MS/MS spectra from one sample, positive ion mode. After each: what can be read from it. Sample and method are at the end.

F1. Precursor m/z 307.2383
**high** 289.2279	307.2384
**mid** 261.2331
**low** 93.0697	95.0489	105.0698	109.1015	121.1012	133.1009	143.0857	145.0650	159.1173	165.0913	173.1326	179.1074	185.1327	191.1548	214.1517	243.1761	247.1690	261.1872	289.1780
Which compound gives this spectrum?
Ion formula C18H31N2O2+; adduct and structure open. (p = 0.99). RT 529 s.
Peak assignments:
261.2331 = C17H29N2+
289.2279 = C18H29N2O+
307.2384 = C18H31N2O2+ (precursor)

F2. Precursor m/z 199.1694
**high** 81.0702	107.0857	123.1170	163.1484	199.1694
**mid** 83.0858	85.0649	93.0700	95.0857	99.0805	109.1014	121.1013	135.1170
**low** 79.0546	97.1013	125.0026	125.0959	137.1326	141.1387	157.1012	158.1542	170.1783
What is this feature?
Ion formula C12H23O2+; adduct and structure open. (p = 1.00). RT 530 s.
Peak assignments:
79.0546 = C6H7+
81.0702 = C6H9+
83.0858 = C6H11+
85.0649 = C5H9O+
93.0700 = C7H9+
95.0857 = C7H11+
97.1013 = C7H13+
99.0805 = C6H11O+
107.0857 = C8H11+
109.1014 = C8H13+
121.1013 = C9H13+
123.1170 = C9H15+
125.0959 = C8H13O+
135.1170 = C10H15+
137.1326 = C10H17+
163.1484 = C12H19+
199.1694 = C12H23O2+ (precursor)

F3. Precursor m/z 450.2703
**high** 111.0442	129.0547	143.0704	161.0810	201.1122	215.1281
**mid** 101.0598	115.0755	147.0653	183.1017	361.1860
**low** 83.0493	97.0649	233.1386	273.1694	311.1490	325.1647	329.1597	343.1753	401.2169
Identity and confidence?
Likely formula C21H36O9 ([M+NH4]+, ion C21H40NO9+). (p = 0.98). RT 531 s.
Peak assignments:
83.0493 = C5H7O+
101.0598 = C5H9O2+
111.0442 = C6H7O2+
115.0755 = C6H11O2+
129.0547 = C6H9O3+
143.0704 = C7H11O3+
147.0653 = C6H11O4+
161.0810 = C7H13O4+
183.1017 = C10H15O3+
201.1122 = C10H17O4+
215.1281 = C11H19O4+
233.1386 = C11H21O5+
361.1860 = C17H29O8+

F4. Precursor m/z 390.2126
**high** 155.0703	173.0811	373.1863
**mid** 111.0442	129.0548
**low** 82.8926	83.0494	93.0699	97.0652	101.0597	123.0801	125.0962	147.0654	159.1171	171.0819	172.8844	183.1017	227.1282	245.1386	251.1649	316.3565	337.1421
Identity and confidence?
Likely formula C18H28O8 ([M+NH4]+, ion C18H32NO8+). Likely class: Carboxylic acids and derivatives. (p = 1.00). RT 533 s.
Peak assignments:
83.0494 = C5H7O+
101.0597 = C5H9O2+
111.0442 = C6H7O2+
129.0548 = C6H9O3+
155.0703 = C8H11O3+
173.0811 = C8H13O4+
227.1282 = C12H19O4+
245.1386 = C12H21O5+
373.1863 = C18H29O8+
Possible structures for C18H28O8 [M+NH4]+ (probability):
O=C1CCCCC(=O)OCCOC(=O)CCCCC(=O)OCCCCO1 (in silico) 0.11
other 0.89

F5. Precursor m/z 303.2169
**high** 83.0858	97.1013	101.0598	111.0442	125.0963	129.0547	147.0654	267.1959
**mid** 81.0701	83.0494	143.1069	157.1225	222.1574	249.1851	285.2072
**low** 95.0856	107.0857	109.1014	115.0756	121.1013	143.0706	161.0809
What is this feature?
Likely formula C16H30O5 ([M+H]+, ion C16H31O5+). (p = 0.99). RT 534 s.
Peak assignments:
81.0701 = C6H9+
83.0494 = C5H7O+
83.0858 = C6H11+
95.0856 = C7H11+
97.1013 = C7H13+
101.0598 = C5H9O2+
107.0857 = C8H11+
109.1014 = C8H13+
111.0442 = C6H7O2+
115.0756 = C6H11O2+
121.1013 = C9H13+
125.0963 = C8H13O+
129.0547 = C6H9O3+
143.0706 = C7H11O3+
143.1069 = C8H15O2+
147.0654 = C6H11O4+
157.1225 = C9H17O2+
161.0809 = C7H13O4+
249.1851 = C16H25O2+
267.1959 = C16H27O3+
285.2072 = C16H29O4+
Possible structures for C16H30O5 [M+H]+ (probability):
6-(10-hydroxydecoxy)-6-oxohexanoic acid, O=C(O)CCCCC(=O)OCCCCCCCCCCO (in silico) 0.12
other 0.88

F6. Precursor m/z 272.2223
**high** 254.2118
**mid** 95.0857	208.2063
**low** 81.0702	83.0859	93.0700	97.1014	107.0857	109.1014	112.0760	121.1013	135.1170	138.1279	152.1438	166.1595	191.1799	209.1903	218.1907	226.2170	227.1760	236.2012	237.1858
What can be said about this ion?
Likely formula C15H29NO3 ([M+H]+, ion C15H30NO3+). (p = 0.98). RT 535 s.
Peak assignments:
81.0702 = C6H9+
83.0859 = C6H11+
95.0857 = C7H11+
109.1014 = C8H13+
121.1013 = C9H13+
135.1170 = C10H15+
138.1279 = C9H16N+
152.1438 = C10H18N+
191.1799 = C14H23+
208.2063 = C14H26N+
209.1903 = C14H25O+
226.2170 = C14H28NO+
236.2012 = C15H26NO+
237.1858 = C15H25O2+
254.2118 = C15H28NO2+
Possible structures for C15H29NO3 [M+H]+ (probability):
15-amino-15-oxopentadecanoic acid, NC(=O)CCCCCCCCCCCCCC(=O)O (in silico) 0.16
other 0.84

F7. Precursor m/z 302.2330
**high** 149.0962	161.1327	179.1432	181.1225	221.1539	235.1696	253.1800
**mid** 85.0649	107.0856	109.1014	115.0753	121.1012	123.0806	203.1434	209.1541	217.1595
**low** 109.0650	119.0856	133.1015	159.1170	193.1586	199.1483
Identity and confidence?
Likely formula C16H28O4 ([M+NH4]+, ion C16H32NO4+). (p = 0.97). RT 536 s.
Peak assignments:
85.0649 = C5H9O+
107.0856 = C8H11+
109.0650 = C7H9O+
109.1014 = C8H13+
115.0753 = C6H11O2+
119.0856 = C9H11+
121.1012 = C9H13+
123.0806 = C8H11O+
133.1015 = C10H13+
149.0962 = C10H13O+
159.1170 = C12H15+
161.1327 = C12H17+
193.1586 = C13H21O+
199.1483 = C15H19+
203.1434 = C14H19O+
209.1541 = C13H21O2+
217.1595 = C15H21O+
221.1539 = C14H21O2+
235.1696 = C15H23O2+
253.1800 = C15H25O3+

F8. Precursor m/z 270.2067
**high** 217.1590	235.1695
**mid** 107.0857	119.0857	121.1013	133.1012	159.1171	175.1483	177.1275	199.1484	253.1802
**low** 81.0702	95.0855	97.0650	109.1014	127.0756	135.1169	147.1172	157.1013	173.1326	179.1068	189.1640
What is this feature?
Likely formula C15H24O3 ([M+NH4]+, ion C15H28NO3+). (p = 1.00). RT 538 s.
Peak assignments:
81.0702 = C6H9+
95.0855 = C7H11+
97.0650 = C6H9O+
107.0857 = C8H11+
109.1014 = C8H13+
119.0857 = C9H11+
121.1013 = C9H13+
127.0756 = C7H11O2+
133.1012 = C10H13+
135.1169 = C10H15+
147.1172 = C11H15+
157.1013 = C12H13+
159.1171 = C12H15+
173.1326 = C13H17+
175.1483 = C13H19+
177.1275 = C12H17O+
189.1640 = C14H21+
199.1484 = C15H19+
217.1590 = C15H21O+
235.1695 = C15H23O2+
253.1802 = C15H25O3+

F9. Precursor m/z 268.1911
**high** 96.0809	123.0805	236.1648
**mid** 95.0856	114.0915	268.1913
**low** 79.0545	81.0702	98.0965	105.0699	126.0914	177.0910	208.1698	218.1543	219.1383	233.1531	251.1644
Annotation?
Ion formula C15H26NO3+; adduct and structure open. (p = 1.00). RT 541 s.
Peak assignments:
95.0856 = C7H11+
96.0809 = C6H10N+
98.0965 = C6H12N+
114.0915 = C6H12NO+
123.0805 = C8H11O+
126.0914 = C7H12NO+
236.1648 = C14H22NO2+
268.1913 = C15H26NO3+ (precursor)

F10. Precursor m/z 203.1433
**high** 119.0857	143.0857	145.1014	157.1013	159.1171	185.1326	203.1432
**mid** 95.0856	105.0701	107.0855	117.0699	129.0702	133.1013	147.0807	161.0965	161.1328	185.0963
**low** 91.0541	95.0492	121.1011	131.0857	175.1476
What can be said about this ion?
Ion formula C14H19O+; adduct and structure open. (p = 1.00). RT 541 s.
Peak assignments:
91.0541 = C7H7+
95.0492 = C6H7O+
95.0856 = C7H11+
105.0701 = C8H9+
107.0855 = C8H11+
117.0699 = C9H9+
119.0857 = C9H11+
121.1011 = C9H13+
129.0702 = C10H9+
131.0857 = C10H11+
133.1013 = C10H13+
143.0857 = C11H11+
145.1014 = C11H13+
147.0807 = C10H11O+
157.1013 = C12H13+
159.1171 = C12H15+
161.0965 = C11H13O+
161.1328 = C12H17+
175.1476 = C13H19+
185.1326 = C14H17+
203.1432 = C14H19O+ (precursor)

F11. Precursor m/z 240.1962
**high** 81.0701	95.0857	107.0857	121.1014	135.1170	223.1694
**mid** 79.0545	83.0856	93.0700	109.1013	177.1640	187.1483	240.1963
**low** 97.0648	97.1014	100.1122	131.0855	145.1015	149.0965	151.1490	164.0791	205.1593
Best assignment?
Ion formula C14H26NO2+; adduct and structure open. (p = 0.99). RT 543 s.
Peak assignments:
79.0545 = C6H7+
81.0701 = C6H9+
83.0856 = C6H11+
93.0700 = C7H9+
95.0857 = C7H11+
97.0648 = C6H9O+
97.1014 = C7H13+
107.0857 = C8H11+
109.1013 = C8H13+
121.1014 = C9H13+
131.0855 = C10H11+
135.1170 = C10H15+
145.1015 = C11H13+
151.1490 = C11H19+
177.1640 = C13H21+
187.1483 = C14H19+
205.1593 = C14H21O+
223.1694 = C14H23O2+
240.1963 = C14H26NO2+ (precursor)

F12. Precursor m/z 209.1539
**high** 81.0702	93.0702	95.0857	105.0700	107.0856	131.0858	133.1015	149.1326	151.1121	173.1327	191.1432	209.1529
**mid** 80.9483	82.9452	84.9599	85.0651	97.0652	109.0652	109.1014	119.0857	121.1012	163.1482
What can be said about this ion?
Ion formula C13H21O2+; adduct and structure open. (p = 1.00). RT 544 s.
Peak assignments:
81.0702 = C6H9+
85.0651 = C5H9O+
93.0702 = C7H9+
95.0857 = C7H11+
97.0652 = C6H9O+
105.0700 = C8H9+
107.0856 = C8H11+
109.0652 = C7H9O+
109.1014 = C8H13+
119.0857 = C9H11+
121.1012 = C9H13+
131.0858 = C10H11+
133.1015 = C10H13+
149.1326 = C11H17+
151.1121 = C10H15O+
163.1482 = C12H19+
173.1327 = C13H17+
191.1432 = C13H19O+
209.1529 = C13H21O2+ (precursor)

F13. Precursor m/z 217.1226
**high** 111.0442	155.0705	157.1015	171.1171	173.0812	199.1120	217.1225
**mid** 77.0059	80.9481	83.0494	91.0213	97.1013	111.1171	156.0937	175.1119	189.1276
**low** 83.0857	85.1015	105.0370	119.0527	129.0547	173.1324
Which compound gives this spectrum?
Ion formula C14H17O2+; adduct and structure open. (p = 0.99). RT 546 s.
Peak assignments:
83.0494 = C5H7O+
83.0857 = C6H11+
85.1015 = C6H13+
97.1013 = C7H13+
111.0442 = C6H7O2+
156.0937 = C12H12+•
157.1015 = C12H13+
171.1171 = C13H15+
173.1324 = C13H17+
175.1119 = C12H15O+
189.1276 = C13H17O+
199.1120 = C14H15O+
217.1225 = C14H17O2+ (precursor)

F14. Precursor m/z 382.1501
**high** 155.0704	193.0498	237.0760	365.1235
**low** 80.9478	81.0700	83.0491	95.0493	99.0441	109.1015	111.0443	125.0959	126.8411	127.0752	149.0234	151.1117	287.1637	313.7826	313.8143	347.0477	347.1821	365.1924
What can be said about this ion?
Likely formula C18H20O8 ([M+NH4]+, ion C18H24NO8+). Likely class: Carboxylic acids and derivatives. (p = 0.93). RT 548 s.
Peak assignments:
99.0441 = C5H7O2+
127.0752 = C7H11O2+
149.0234 = C8H5O3+
155.0704 = C8H11O3+
193.0498 = C10H9O4+
237.0760 = C12H13O5+
365.1235 = C18H21O8+
Possible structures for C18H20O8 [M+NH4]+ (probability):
O=C1CCCCC(=O)OCCOC(=O)c2cccc(c2)C(=O)OCCO1 0.15
O=C1CCCCC(=O)OCCOC(=O)c2ccccc2C(=O)OCCO1 (in silico) 0.05
O=C1CCCCC(=O)OCCOC(=O)c2ccc(cc2)C(=O)OCCO1 (in silico) 0.03
other 0.77

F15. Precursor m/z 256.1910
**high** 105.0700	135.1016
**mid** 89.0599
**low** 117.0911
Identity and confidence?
Likely formula C14H22O3 ([M+NH4]+, ion C14H26NO3+). (p = 0.93). RT 550 s.
Peak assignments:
105.0700 = C8H9+
117.0911 = C6H13O2+
135.1016 = C6H15O3+
Possible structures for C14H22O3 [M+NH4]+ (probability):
CCOCCOCCOC(C)c1ccccc1 (in silico) 0.15
other 0.85

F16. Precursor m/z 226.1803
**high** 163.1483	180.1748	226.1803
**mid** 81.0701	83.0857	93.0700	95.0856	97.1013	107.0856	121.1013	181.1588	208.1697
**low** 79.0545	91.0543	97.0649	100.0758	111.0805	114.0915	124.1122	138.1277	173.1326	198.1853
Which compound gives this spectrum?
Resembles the [M+H-H2O]+ spectrum of Brassylic acid (O=C(O)CCCCCCCCCCCC(=O)O, m/z 227.1642); the precursor differs by +HN -O. 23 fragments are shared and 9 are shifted. Ion formula C13H24NO2+. Suggests O replaced by NH (such as acid to amide). The scaffold is a hypothesis. RT 552 s.
Peak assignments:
79.0545 = C6H7+
81.0701 = C6H9+
83.0857 = C6H11+
91.0543 = C7H7+
93.0700 = C7H9+
95.0856 = C7H11+
97.0649 = C6H9O+
97.1013 = C7H13+
100.0758 = C5H10NO+
107.0856 = C8H11+
111.0805 = C7H11O+
114.0915 = C6H12NO+
121.1013 = C9H13+
124.1122 = C8H14N+
138.1277 = C9H16N+
163.1483 = C12H19+
173.1326 = C13H17+
180.1748 = C12H22N+
181.1588 = C12H21O+
208.1697 = C13H22NO+
226.1803 = C13H24NO2+ (precursor)

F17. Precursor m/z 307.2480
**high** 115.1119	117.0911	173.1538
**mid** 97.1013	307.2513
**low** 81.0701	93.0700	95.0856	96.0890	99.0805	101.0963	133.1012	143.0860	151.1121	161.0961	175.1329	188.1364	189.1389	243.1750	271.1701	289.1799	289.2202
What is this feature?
Likely formula C16H34O5 ([M+H]+, ion C16H35O5+). (p = 0.98). RT 552 s.
Peak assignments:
81.0701 = C6H9+
93.0700 = C7H9+
95.0856 = C7H11+
97.1013 = C7H13+
99.0805 = C6H11O+
101.0963 = C6H13O+
115.1119 = C7H15O+
117.0911 = C6H13O2+
133.1012 = C10H13+
151.1121 = C10H15O+
173.1538 = C10H21O2+
175.1329 = C9H19O3+
307.2513 = C16H35O5+ (precursor)

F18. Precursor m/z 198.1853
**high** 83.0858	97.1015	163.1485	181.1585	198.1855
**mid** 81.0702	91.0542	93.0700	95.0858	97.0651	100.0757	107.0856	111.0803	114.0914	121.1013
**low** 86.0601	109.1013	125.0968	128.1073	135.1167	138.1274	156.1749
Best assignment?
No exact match. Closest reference: 3-hydroxylauric acid, CCCCCCCCCC(O)CC(=O)O ([M+H-H2O]+ 199.1693), shifted by -0.9840 (+HN -O). (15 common, 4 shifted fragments) Ion formula C12H24NO+. Likely change: O replaced by NH (such as acid to amide). Treat the relationship as a lead only. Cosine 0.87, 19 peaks. RT 552 s.
Peak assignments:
81.0702 = C6H9+
83.0858 = C6H11+
86.0601 = C4H8NO+
93.0700 = C7H9+
95.0858 = C7H11+
97.0651 = C6H9O+
97.1015 = C7H13+
100.0757 = C5H10NO+
107.0856 = C8H11+
109.1013 = C8H13+
111.0803 = C7H11O+
114.0914 = C6H12NO+
121.1013 = C9H13+
125.0968 = C8H13O+
128.1073 = C7H14NO+
135.1167 = C10H15+
138.1274 = C9H16N+
163.1485 = C12H19+
181.1585 = C12H21O+
198.1855 = C12H24NO+ (precursor)

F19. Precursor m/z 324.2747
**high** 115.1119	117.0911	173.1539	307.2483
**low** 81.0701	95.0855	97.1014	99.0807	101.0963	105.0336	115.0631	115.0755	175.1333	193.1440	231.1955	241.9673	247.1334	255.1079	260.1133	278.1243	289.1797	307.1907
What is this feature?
Likely formula C16H34O5 ([M+NH4]+, ion C16H38NO5+). (p = 0.99). RT 553 s.
Peak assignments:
97.1014 = C7H13+
101.0963 = C6H13O+
115.1119 = C7H15O+
117.0911 = C6H13O2+
173.1539 = C10H21O2+
175.1333 = C9H19O3+
231.1955 = C13H27O3+
307.2483 = C16H35O5+
Possible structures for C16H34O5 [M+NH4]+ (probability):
CCCCOCC(C)OCC(C)OCC(C)OCC(C)O 0.45
3-[3-[3-(3-butoxypropoxy)propoxy]propoxy]propan-1-ol, CCCCOCCCOCCCOCCCOCCCO 0.16
2-[2-[2-(2-butoxypropoxy)propoxy]propoxy]propan-1-ol, CCCCOC(C)COC(C)COC(C)COC(C)CO 0.04
other 0.35

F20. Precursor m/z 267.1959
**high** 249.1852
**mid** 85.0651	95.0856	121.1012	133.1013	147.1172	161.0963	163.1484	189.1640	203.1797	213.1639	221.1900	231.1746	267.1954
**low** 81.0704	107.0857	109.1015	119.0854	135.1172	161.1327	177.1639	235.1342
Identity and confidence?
Likely formula C16H26O3 ([M+H]+, ion C16H27O3+). (p = 0.94). RT 554 s.
Peak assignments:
81.0704 = C6H9+
85.0651 = C5H9O+
95.0856 = C7H11+
107.0857 = C8H11+
109.1015 = C8H13+
119.0854 = C9H11+
121.1012 = C9H13+
133.1013 = C10H13+
135.1172 = C10H15+
147.1172 = C11H15+
161.1327 = C12H17+
163.1484 = C12H19+
177.1639 = C13H21+
189.1640 = C14H21+
203.1797 = C15H23+
213.1639 = C16H21+
221.1900 = C15H25O+
231.1746 = C16H23O+
249.1852 = C16H25O2+
267.1954 = C16H27O3+ (precursor)

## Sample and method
Source given for the study: environmental samples
Mass spectrometer: Q Exactive
Setting: coral reef
Material: reef water dissolved organic matter
Project: Moorea2021 Diel PearlJam Recharge
